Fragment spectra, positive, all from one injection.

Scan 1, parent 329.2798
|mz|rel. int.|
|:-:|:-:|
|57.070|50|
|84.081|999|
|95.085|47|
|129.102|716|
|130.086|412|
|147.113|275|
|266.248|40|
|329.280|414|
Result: Putatively Lys-C12:0 (C18H36N2O3, [M+H]+): CCCCCCCCCCCC(=O)NC(CCCCN)C(=O)O The spectrum does not place double bonds or branches. (Carboxylic acids and derivatives). Retention time: 293 s.
Peaks:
m/z 329.280 C18H37N2O3+ precursor
m/z 266.248 C17H32NO+ (loss of CH5NO2)
m/z 147.113 C6H15N2O2+
m/z 130.086 C6H12NO2+
m/z 129.102 C6H13N2O+
m/z 95.085 C7H11+
m/z 84.081 C5H10N+
m/z 57.070 C4H9+

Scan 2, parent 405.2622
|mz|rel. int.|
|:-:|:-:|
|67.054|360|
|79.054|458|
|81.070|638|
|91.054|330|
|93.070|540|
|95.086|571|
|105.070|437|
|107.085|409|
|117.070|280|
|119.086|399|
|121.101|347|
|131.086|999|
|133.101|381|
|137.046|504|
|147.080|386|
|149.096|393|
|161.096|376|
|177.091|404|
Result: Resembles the [M+H]+ spectrum of 7-hydroxy-1,4a-dimethyl-9-oxo-7-propan-2-yl-2,3,4,4b,5,6,10,10a-octahydrophenanthrene-1-carboxylic acid (CC(C)C1(O)C=C2C(=O)CC3C(C)(C(=O)O)CCCC3(C)C2CC1, m/z 335.2217); the precursor differs by +C4H6O. (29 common, 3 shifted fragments) That gives C24H36O5 ([M+H]+). The link is tentative. Retention time: 294 s.
Peaks:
m/z 177.091 C11H13O2+
m/z 161.096 C11H13O+
m/z 149.096 C10H13O+
m/z 147.080 C10H11O+
m/z 133.101 C10H13+
m/z 131.086 C10H11+
m/z 121.101 C9H13+
m/z 119.086 C9H11+
m/z 117.070 C9H9+
m/z 107.085 C8H11+
m/z 105.070 C8H9+
m/z 95.086 C7H11+
m/z 93.070 C7H9+
m/z 91.054 C7H7+
m/z 81.070 C6H9+
m/z 79.054 C6H7+
m/z 67.054 C5H7+

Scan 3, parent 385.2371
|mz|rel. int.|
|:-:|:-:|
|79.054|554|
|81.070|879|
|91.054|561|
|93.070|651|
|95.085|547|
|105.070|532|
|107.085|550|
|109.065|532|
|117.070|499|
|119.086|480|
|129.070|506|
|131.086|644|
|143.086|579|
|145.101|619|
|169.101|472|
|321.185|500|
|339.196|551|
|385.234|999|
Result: No confident match or formula. Retention time: 296 s.

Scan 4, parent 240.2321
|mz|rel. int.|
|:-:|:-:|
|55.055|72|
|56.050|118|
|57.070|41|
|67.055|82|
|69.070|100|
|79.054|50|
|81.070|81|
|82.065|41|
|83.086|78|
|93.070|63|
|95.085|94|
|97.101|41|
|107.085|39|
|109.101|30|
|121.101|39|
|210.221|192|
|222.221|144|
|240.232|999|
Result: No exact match. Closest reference: SPB 18:1;O2 ([M+H-H2O]+ 282.2791), shifted by -42.0470 (-C3H6). (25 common, 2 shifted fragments) That gives C15H30NO+. Treat the relationship as a lead only. Retention time: 303 s.
Peaks:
m/z 240.232 C15H30NO+ precursor
m/z 222.221 C15H28N+ (loss of H2O)
m/z 210.221 C14H28N+ (loss of CH2O)
m/z 121.101 C9H13+
m/z 109.101 C8H13+
m/z 107.085 C8H11+
m/z 97.101 C7H13+
m/z 95.085 C7H11+
m/z 93.070 C7H9+
m/z 83.086 C6H11+
m/z 82.065 C5H8N+
m/z 81.070 C6H9+
m/z 79.054 C6H7+
m/z 69.070 C5H9+
m/z 67.055 C5H7+
m/z 57.070 C4H9+
m/z 56.050 C3H6N+
m/z 55.055 C4H7+

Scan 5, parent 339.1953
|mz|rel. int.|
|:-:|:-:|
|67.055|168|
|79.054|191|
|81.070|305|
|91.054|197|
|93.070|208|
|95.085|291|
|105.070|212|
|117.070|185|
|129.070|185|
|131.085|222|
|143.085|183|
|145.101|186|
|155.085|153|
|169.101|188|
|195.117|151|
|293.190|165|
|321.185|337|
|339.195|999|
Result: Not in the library, but it fragments like Etonogestrel (C#CC1(O)CCC2C3CC=C4CC(=O)CCC4C3C(=C)CC21CC) offset by +13.9793 = +O -H2. (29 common, 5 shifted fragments) Ion C22H27O3+, neutral C22H26O3. Treat the relationship as a lead only. Retention time: 304 s.
Peaks:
m/z 339.195 C22H27O3+ precursor
m/z 321.185 C22H25O2+ (loss of H2O)
m/z 195.117 C15H15+
m/z 169.101 C13H13+
m/z 155.085 C12H11+
m/z 145.101 C11H13+
m/z 143.085 C11H11+
m/z 131.085 C10H11+
m/z 129.070 C10H9+
m/z 117.070 C9H9+
m/z 105.070 C8H9+
m/z 95.085 C7H11+
m/z 93.070 C7H9+
m/z 91.054 C7H7+
m/z 81.070 C6H9+
m/z 79.054 C6H7+
m/z 67.055 C5H7+

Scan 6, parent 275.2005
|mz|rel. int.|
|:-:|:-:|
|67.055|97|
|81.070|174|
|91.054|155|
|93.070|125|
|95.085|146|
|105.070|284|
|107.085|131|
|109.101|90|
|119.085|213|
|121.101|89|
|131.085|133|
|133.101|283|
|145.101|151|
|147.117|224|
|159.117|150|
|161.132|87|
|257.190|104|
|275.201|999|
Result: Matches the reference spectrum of FA 18:4;O: C18H28O3, ion [M+H-H2O]+. Compound class: fatty acid. Retention time: 306 s.
Peaks:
m/z 275.201 C18H27O2+ precursor
m/z 257.190 C18H25O+ (loss of H2O)
m/z 161.132 C12H17+
m/z 159.117 C12H15+
m/z 147.117 C11H15+
m/z 145.101 C11H13+
m/z 133.101 C10H13+
m/z 131.085 C10H11+
m/z 121.101 C9H13+
m/z 119.085 C9H11+
m/z 109.101 C8H13+
m/z 107.085 C8H11+
m/z 105.070 C8H9+
m/z 95.085 C7H11+
m/z 93.070 C7H9+
m/z 91.054 C7H7+
m/z 81.070 C6H9+
m/z 67.055 C5H7+

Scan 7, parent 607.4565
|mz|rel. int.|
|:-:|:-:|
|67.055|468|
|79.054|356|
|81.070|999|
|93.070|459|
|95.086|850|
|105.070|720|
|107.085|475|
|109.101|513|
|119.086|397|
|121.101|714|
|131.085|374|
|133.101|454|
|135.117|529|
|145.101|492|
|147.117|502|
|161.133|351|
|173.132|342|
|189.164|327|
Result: Best ion formula, uncertain: C36H63O7+. Estimated probability 0.80. Retention time: 309 s.
Peaks:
m/z 189.164 C14H21+
m/z 173.132 C13H17+
m/z 161.133 C12H17+
m/z 147.117 C11H15+
m/z 145.101 C11H13+
m/z 135.117 C10H15+
m/z 133.101 C10H13+
m/z 131.085 C10H11+
m/z 121.101 C9H13+
m/z 119.086 C9H11+
m/z 109.101 C8H13+
m/z 107.085 C8H11+
m/z 105.070 C8H9+
m/z 95.086 C7H11+
m/z 93.070 C7H9+
m/z 81.070 C6H9+
m/z 79.054 C6H7+
m/z 67.055 C5H7+

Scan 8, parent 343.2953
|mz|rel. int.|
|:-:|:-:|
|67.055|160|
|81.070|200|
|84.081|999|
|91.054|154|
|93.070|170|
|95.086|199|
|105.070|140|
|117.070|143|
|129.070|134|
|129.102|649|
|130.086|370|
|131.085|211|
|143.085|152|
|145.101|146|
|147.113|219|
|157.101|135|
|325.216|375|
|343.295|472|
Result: C19H38N2O3, seen as [M+H]+. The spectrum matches Lys-C13:0, C(CCCCN)(NC(=O)CCCCCCCCCCCC)C(=O)O (MSI level 2). Chain, branch and double-bond positions are not determined. Retention time: 310 s.
Peaks:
m/z 343.295 C19H39N2O3+ precursor
m/z 157.101 C12H13+
m/z 147.113 C6H15N2O2+
m/z 145.101 C11H13+
m/z 143.085 C11H11+
m/z 131.085 C10H11+
m/z 130.086 C6H12NO2+
m/z 129.102 C6H13N2O+
m/z 129.070 C10H9+
m/z 117.070 C9H9+
m/z 105.070 C8H9+
m/z 95.086 C7H11+
m/z 93.070 C7H9+
m/z 91.054 C7H7+
m/z 84.081 C5H10N+
m/z 81.070 C6H9+
m/z 67.055 C5H7+

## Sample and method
Source given for the study: environmental samples
Acquired on: Q Exactive
Method: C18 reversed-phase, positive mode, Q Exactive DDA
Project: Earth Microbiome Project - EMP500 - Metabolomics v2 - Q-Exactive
